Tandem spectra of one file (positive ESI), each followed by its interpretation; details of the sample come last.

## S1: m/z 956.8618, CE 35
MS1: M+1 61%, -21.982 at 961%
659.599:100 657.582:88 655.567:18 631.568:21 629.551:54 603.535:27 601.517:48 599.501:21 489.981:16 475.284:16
Likely formula C61H110O6 ([M+NH4]+, ion C61H114NO6+). Likely class: Glycerolipids. Observed at 806 s.
Annotated peaks: 659.599 = C43H79O4+; 657.582 = C43H77O4+; 655.567 = C43H75O4+; 631.568 = C41H75O4+; 629.551 = C41H73O4+; 603.535 = C39H71O4+; 601.517 = C39H69O4+; 599.501 = C39H67O4+

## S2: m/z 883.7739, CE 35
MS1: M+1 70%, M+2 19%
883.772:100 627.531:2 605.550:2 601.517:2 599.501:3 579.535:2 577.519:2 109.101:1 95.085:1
Likely formula C55H104O6 ([M+Na]+, ion C55H104NaO6+). Likely class: Glycerolipids. Observed at 806 s.
Annotated peaks: 883.772 = C55H104NaO6+ precursor; 627.531 = C39H72NaO4+; 605.550 = C39H73O4+; 599.501 = C37H68NaO4+; 579.535 = C37H71O4+; 577.519 = C37H69O4+; 109.101 = C8H13+; 95.085 = C7H11+

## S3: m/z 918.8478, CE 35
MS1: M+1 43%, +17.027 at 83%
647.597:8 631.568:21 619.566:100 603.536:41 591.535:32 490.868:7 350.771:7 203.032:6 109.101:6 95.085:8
[M+NH4]+ of TG 55:2, C58H108O6 (rule-based lipid annotation). Observed at 807 s.
Annotated peaks: 647.597 = C42H79O4+; 631.568 = C41H75O4+; 619.566 = C40H75O4+; 603.536 = C39H71O4+; 591.535 = C38H71O4+; 109.101 = C8H13+; 95.085 = C7H11+

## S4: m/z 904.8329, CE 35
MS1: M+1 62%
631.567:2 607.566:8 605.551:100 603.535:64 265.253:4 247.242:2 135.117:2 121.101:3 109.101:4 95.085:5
triacylglycerol; TG 54:2; C57H106O6; [M+NH4]+. Sum composition; the individual chains are not resolved. Observed at 808 s.
Annotated peaks: 607.566 = C39H75O4+; 605.551 = C39H73O4+; 603.535 = C39H71O4+; 95.085 = C7H11+

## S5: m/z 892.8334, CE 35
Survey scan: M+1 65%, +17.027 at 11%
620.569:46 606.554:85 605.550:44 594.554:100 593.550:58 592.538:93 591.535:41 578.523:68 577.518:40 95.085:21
Level 3: TG 53:1 | C56H106O6 | [M+NH4]+. Observed at 808 s.
Annotated peaks: 605.550 = C39H73O4+; 593.550 = C38H73O4+; 591.535 = C38H71O4+; 577.518 = C37H69O4+; 95.085 = C7H11+

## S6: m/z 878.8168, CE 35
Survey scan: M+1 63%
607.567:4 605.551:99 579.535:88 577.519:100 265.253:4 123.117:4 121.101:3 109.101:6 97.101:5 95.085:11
Level 3: TG 52:1 | C55H104O6 | [M+NH4]+. Observed at 808 s.
Annotated peaks: 605.551 = C39H73O4+; 579.535 = C37H71O4+; 577.519 = C37H69O4+; 123.117 = C9H15+; 109.101 = C8H13+; 97.101 = C7H13+; 95.085 = C7H11+

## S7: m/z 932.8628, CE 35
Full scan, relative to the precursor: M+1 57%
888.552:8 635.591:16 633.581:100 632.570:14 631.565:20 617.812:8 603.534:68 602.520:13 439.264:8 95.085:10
triacylglycerol; TG 56:2; C59H110O6; [M+NH4]+. Sum composition; the individual chains are not resolved. Observed at 809 s.
Annotated peaks: 633.581 = C41H77O4+; 631.565 = C41H75O4+; 603.534 = C39H71O4+; 95.085 = C7H11+

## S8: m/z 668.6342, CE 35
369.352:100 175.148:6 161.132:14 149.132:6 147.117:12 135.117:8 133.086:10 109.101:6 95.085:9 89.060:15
Lipid CE 18:1 (C45H78O2, [M+NH4]+), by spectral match. Observed at 809 s.
Annotated peaks: 369.352 = C27H45+; 175.148 = C13H19+; 161.132 = C12H17+; 149.132 = C11H17+; 147.117 = C11H15+; 135.117 = C10H15+; 109.101 = C8H13+; 95.085 = C7H11+

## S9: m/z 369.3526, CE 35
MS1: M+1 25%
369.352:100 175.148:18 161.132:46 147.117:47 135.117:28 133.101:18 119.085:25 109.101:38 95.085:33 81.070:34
Ion formula C27H45+; adduct and structure open. Likely class: Steroids and steroid derivatives. Observed at 809 s.
Annotated peaks: 369.352 = C27H45+ precursor; 175.148 = C13H19+ (loss of C14H26); 161.132 = C12H17+; 147.117 = C11H15+; 135.117 = C10H15+; 119.085 = C9H11+; 109.101 = C8H13+; 95.085 = C7H11+; 81.070 = C6H9+

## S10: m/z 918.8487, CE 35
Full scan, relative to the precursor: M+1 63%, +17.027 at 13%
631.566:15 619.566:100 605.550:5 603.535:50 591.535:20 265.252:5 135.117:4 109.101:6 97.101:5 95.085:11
triacylglycerol; TG 55:2; C58H108O6; [M+NH4]+. Sum composition; the individual chains are not resolved. Observed at 810 s.
Annotated peaks: 631.566 = C41H75O4+; 619.566 = C40H75O4+; 605.550 = C39H73O4+; 603.535 = C39H71O4+; 591.535 = C38H71O4+; 265.252 = C18H33O+; 135.117 = C10H15+; 109.101 = C8H13+; 97.101 = C7H13+; 95.085 = C7H11+

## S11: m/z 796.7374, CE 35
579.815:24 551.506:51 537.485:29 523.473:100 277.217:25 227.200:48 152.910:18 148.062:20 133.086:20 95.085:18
triacylglycerol; TG 46:0; C49H94O6; [M+NH4]+. Only the total of carbons and double bonds is known. Observed at 811 s.
Annotated peaks: 537.485 = C34H65O4+; 523.473 = C33H63O4+; 277.217 = C18H29O2+; 227.200 = C14H27O2+; 95.085 = C7H11+

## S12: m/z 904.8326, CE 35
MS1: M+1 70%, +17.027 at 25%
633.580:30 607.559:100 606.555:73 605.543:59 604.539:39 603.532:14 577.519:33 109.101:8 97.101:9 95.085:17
[M+NH4]+ of TG 54:2, C57H106O6 (rule-based lipid annotation). Observed at 811 s.
Annotated peaks: 633.580 = C41H77O4+; 603.532 = C39H71O4+; 577.519 = C37H69O4+; 109.101 = C8H13+; 97.101 = C7H13+; 95.085 = C7H11+

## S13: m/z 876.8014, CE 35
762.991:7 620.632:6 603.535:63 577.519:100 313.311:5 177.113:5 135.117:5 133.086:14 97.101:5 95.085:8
Likely formula C55H102O6 ([M+NH4]+, ion C55H106NO6+). Likely class: Glycerolipids. Observed at 812 s.
Annotated peaks: 620.632 = C41H82NO2+; 603.535 = C39H71O4+; 577.519 = C37H69O4+; 313.311 = C20H41O2+; 135.117 = C10H15+; 97.101 = C7H13+; 95.085 = C7H11+

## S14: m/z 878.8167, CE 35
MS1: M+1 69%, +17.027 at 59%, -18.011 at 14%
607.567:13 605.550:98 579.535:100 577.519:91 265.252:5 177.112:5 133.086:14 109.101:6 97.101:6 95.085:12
Level 3: TG 52:1 | C55H104O6 | [M+NH4]+. Observed at 812 s.
Annotated peaks: 607.567 = C39H75O4+; 605.550 = C39H73O4+; 579.535 = C37H71O4+; 577.519 = C37H69O4+; 265.252 = C18H33O+; 109.101 = C8H13+; 97.101 = C7H13+; 95.085 = C7H11+

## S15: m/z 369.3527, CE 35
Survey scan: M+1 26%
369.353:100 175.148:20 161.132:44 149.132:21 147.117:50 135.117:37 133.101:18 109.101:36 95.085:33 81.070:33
Ion formula C27H45+; adduct and structure open. Likely class: Steroids and steroid derivatives. Possibly formed in the source. Observed at 812 s.
Annotated peaks: 369.353 = C27H45+ precursor; 175.148 = C13H19+ (loss of C14H26); 161.132 = C12H17+; 149.132 = C11H17+; 147.117 = C11H15+; 135.117 = C10H15+; 109.101 = C8H13+; 95.085 = C7H11+; 81.070 = C6H9+

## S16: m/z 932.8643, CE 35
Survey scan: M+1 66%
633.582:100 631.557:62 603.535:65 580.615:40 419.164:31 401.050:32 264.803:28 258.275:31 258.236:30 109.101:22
Lipid: TG 56:2 (C59H110O6, [M+NH4]+). Only the total of carbons and double bonds is known. Observed at 812 s.
Annotated peaks: 633.582 = C41H77O4+; 603.535 = C39H71O4+; 109.101 = C8H13+

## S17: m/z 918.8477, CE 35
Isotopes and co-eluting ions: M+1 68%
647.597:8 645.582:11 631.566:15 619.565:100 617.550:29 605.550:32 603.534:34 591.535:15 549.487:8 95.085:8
Level 3: TG 55:2 | C58H108O6 | [M+NH4]+. Sum composition; the individual chains are not resolved. Observed at 813 s.
Annotated peaks: 647.597 = C42H79O4+; 645.582 = C42H77O4+; 631.566 = C41H75O4+; 619.565 = C40H75O4+; 617.550 = C40H73O4+; 605.550 = C39H73O4+; 603.534 = C39H71O4+; 591.535 = C38H71O4+; 549.487 = C35H65O4+; 95.085 = C7H11+

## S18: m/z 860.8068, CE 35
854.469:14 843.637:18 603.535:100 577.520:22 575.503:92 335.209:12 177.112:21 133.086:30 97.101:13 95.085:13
Likely formula C55H102O5 ([M+NH4]+, ion C55H106NO5+). Likely class: Glycerolipids. Observed at 813 s.
Annotated peaks: 603.535 = C39H71O4+; 577.520 = C37H69O4+; 575.503 = C37H67O4+; 97.101 = C7H13+; 95.085 = C7H11+

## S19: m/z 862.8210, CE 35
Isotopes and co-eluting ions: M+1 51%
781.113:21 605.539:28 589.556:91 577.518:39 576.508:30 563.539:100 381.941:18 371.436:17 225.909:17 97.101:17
Ion formula C55H108NO5+; adduct and structure open. Likely class: Glycerolipids. Observed at 814 s.
Annotated peaks: 605.539 = C38H71NO4+•; 589.556 = C39H73O3+; 577.518 = C37H69O4+; 576.508 = C37H68O4+•; 563.539 = C37H71O3+; 97.101 = C7H13+

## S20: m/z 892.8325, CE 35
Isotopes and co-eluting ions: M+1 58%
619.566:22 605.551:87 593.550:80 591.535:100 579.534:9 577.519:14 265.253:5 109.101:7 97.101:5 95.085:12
Level 3: TG 53:1 | C56H106O6 | [M+NH4]+. Observed at 815 s.
Annotated peaks: 619.566 = C40H75O4+; 605.551 = C39H73O4+; 593.550 = C38H73O4+; 591.535 = C38H71O4+; 579.534 = C37H71O4+; 577.519 = C37H69O4+; 265.253 = C18H33O+; 109.101 = C8H13+; 97.101 = C7H13+; 95.085 = C7H11+

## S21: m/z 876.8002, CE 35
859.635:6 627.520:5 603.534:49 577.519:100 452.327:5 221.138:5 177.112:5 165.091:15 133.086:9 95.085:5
Likely formula C55H102O6 ([M+NH4]+, ion C55H106NO6+). Likely class: Glycerolipids. Observed at 815 s.
Annotated peaks: 603.534 = C39H71O4+; 577.519 = C37H69O4+; 165.091 = C10H13O2+; 95.085 = C7H11+

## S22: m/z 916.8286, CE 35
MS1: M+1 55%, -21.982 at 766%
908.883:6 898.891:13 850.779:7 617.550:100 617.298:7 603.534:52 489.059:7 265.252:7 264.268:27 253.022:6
Ion formula C58H110NO6+; adduct and structure open. Likely class: Glycerolipids. Observed at 815 s.
Annotated peaks: 617.550 = C40H73O4+; 603.534 = C39H71O4+; 265.252 = C18H33O+; 264.268 = C18H34N+

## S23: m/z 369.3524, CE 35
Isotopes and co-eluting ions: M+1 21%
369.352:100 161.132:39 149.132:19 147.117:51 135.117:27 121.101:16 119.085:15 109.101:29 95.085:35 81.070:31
Ion formula C27H45+; adduct and structure open. Likely class: Steroids and steroid derivatives. Possibly formed in the source. Observed at 815 s.
Annotated peaks: 369.352 = C27H45+ precursor; 161.132 = C12H17+; 149.132 = C11H17+; 147.117 = C11H15+; 135.117 = C10H15+; 121.101 = C9H13+; 119.085 = C9H11+; 109.101 = C8H13+; 95.085 = C7H11+; 81.070 = C6H9+

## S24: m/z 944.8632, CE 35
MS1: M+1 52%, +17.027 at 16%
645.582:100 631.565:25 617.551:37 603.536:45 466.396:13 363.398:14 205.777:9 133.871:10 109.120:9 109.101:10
Lipid: TG 57:3 (C60H110O6, [M+NH4]+). Observed at 816 s.
Annotated peaks: 645.582 = C42H77O4+; 631.565 = C41H75O4+; 617.551 = C40H73O4+; 603.536 = C39H71O4+; 363.398 = C26H51+; 109.101 = C8H13+

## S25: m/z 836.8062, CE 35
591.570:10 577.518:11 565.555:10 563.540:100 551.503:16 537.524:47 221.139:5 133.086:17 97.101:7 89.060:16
Best ion formula, uncertain: C53H106NO5+. Observed at 818 s.
Annotated peaks: 591.570 = C39H75O3+; 565.555 = C37H73O3+; 563.540 = C37H71O3+; 551.503 = C35H67O4+; 537.524 = C35H69O3+; 97.101 = C7H13+

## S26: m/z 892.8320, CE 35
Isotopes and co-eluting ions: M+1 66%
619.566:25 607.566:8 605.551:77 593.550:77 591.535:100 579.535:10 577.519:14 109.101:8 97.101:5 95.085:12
Lipid: TG 53:1 (C56H106O6, [M+NH4]+). Sum composition; the individual chains are not resolved. Observed at 818 s.
Annotated peaks: 619.566 = C40H75O4+; 607.566 = C39H75O4+; 605.551 = C39H73O4+; 593.550 = C38H73O4+; 591.535 = C38H71O4+; 579.535 = C37H71O4+; 577.519 = C37H69O4+; 109.101 = C8H13+; 97.101 = C7H13+; 95.085 = C7H11+

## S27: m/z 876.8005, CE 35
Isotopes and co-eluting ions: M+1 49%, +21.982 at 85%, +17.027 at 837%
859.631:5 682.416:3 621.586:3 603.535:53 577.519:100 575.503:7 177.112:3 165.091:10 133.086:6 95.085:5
triacylglycerol; TG 52:2; C55H102O6; [M+NH4]+. Sum composition; the individual chains are not resolved. Observed at 818 s.
Annotated peaks: 603.535 = C39H71O4+; 577.519 = C37H69O4+; 575.503 = C37H67O4+; 165.091 = C10H13O2+; 95.085 = C7H11+

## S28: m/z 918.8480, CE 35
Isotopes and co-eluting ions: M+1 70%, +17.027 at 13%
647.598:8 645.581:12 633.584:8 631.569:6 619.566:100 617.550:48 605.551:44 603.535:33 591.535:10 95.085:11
Lipid: TG 55:2 (C58H108O6, [M+NH4]+). Observed at 820 s.
Annotated peaks: 647.598 = C42H79O4+; 645.581 = C42H77O4+; 619.566 = C40H75O4+; 617.550 = C40H73O4+; 605.551 = C39H73O4+; 603.535 = C39H71O4+; 591.535 = C38H71O4+; 95.085 = C7H11+

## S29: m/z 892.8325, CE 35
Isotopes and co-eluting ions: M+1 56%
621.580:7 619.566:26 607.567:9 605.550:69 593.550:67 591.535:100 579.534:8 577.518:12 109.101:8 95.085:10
triacylglycerol; TG 53:1; C56H106O6; [M+NH4]+. Only the total of carbons and double bonds is known. Observed at 821 s.
Annotated peaks: 621.580 = C40H77O4+; 619.566 = C40H75O4+; 607.567 = C39H75O4+; 605.550 = C39H73O4+; 593.550 = C38H73O4+; 591.535 = C38H71O4+; 579.534 = C37H71O4+; 577.518 = C37H69O4+; 109.101 = C8H13+; 95.085 = C7H11+

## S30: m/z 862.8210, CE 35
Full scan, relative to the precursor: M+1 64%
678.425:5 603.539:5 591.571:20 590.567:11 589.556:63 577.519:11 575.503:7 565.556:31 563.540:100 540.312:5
Best ion formula, uncertain: C55H108NO5+. Observed at 821 s.
Annotated peaks: 591.571 = C39H75O3+; 589.556 = C39H73O3+; 577.519 = C37H69O4+; 565.556 = C37H73O3+; 563.540 = C37H71O3+

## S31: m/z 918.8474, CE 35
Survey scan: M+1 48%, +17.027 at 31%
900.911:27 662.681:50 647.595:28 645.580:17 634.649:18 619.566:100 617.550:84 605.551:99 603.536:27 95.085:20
Ion formula C58H112NO6+; adduct and structure open. Likely class: Glycerolipids. Observed at 823 s.
Annotated peaks: 662.681 = C44H88NO2+; 647.595 = C42H79O4+; 645.580 = C42H77O4+; 634.649 = C42H84NO2+; 619.566 = C40H75O4+; 617.550 = C40H73O4+; 605.551 = C39H73O4+; 603.536 = C39H71O4+; 95.085 = C7H11+

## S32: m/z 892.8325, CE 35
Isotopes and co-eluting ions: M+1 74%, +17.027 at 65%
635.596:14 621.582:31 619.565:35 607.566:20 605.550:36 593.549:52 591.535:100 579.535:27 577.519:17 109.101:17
Level 3: TG 53:1 | C56H106O6 | [M+NH4]+. Observed at 824 s.
Annotated peaks: 635.596 = C41H79O4+; 621.582 = C40H77O4+; 619.565 = C40H75O4+; 607.566 = C39H75O4+; 605.550 = C39H73O4+; 593.549 = C38H73O4+; 591.535 = C38H71O4+; 579.535 = C37H71O4+; 577.519 = C37H69O4+; 109.101 = C8H13+

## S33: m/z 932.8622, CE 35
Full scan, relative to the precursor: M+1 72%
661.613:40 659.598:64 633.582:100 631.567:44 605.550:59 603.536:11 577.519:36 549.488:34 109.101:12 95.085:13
[M+NH4]+ of TG 56:2, C59H110O6 (rule-based lipid annotation). Only the total of carbons and double bonds is known. Observed at 824 s.
Annotated peaks: 661.613 = C43H81O4+; 659.598 = C43H79O4+; 633.582 = C41H77O4+; 631.567 = C41H75O4+; 605.550 = C39H73O4+; 603.536 = C39H71O4+; 577.519 = C37H69O4+; 549.488 = C35H65O4+; 109.101 = C8H13+; 95.085 = C7H11+

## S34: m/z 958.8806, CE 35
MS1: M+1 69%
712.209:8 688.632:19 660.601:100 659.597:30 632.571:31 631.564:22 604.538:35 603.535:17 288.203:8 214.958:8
Level 3: TG 58:3 | C61H112O6 | [M+NH4]+. Observed at 825 s.
Annotated peaks: 659.597 = C43H79O4+; 632.571 = C41H76O4+•; 631.564 = C41H75O4+; 603.535 = C39H71O4+

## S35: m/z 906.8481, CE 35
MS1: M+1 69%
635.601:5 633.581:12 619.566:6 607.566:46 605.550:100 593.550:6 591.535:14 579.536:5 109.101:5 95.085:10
triacylglycerol; TG 54:1; C57H108O6; [M+NH4]+. Observed at 825 s.
Annotated peaks: 633.581 = C41H77O4+; 619.566 = C40H75O4+; 607.566 = C39H75O4+; 605.550 = C39H73O4+; 593.550 = C38H73O4+; 591.535 = C38H71O4+; 109.101 = C8H13+; 95.085 = C7H11+

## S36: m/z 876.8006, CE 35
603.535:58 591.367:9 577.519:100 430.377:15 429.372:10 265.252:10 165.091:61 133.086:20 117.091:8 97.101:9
Likely formula C55H102O6 ([M+NH4]+, ion C55H106NO6+). Likely class: Glycerolipids. Observed at 826 s.
Annotated peaks: 603.535 = C39H71O4+; 577.519 = C37H69O4+; 429.372 = C29H49O2+; 265.252 = C18H33O+; 165.091 = C10H13O2+; 117.091 = C6H13O2+; 97.101 = C7H13+

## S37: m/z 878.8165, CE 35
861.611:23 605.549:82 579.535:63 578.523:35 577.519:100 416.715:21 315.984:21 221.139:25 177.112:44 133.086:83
Ion formula C55H108NO6+; adduct and structure open. Observed at 828 s.
Annotated peaks: 605.549 = C39H73O4+; 579.535 = C37H71O4+; 577.519 = C37H69O4+

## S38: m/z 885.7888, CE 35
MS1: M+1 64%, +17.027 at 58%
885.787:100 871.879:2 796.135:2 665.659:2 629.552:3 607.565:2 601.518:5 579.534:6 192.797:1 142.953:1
Best ion formula, uncertain: C55H106NaO6+. Observed at 829 s.
Annotated peaks: 885.787 = C55H106NaO6+ precursor; 601.518 = C37H70NaO4+; 579.534 = C37H71O4+

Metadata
Organism or sample type: Homo sapiens
Instrument: Obitrap ID-X Tribrid
Time: 834 days post-mortem
Material: tibial bone
Method: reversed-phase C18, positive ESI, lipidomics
Clinical group: deceased body donor
Decomposition stage: Skeletonised
Data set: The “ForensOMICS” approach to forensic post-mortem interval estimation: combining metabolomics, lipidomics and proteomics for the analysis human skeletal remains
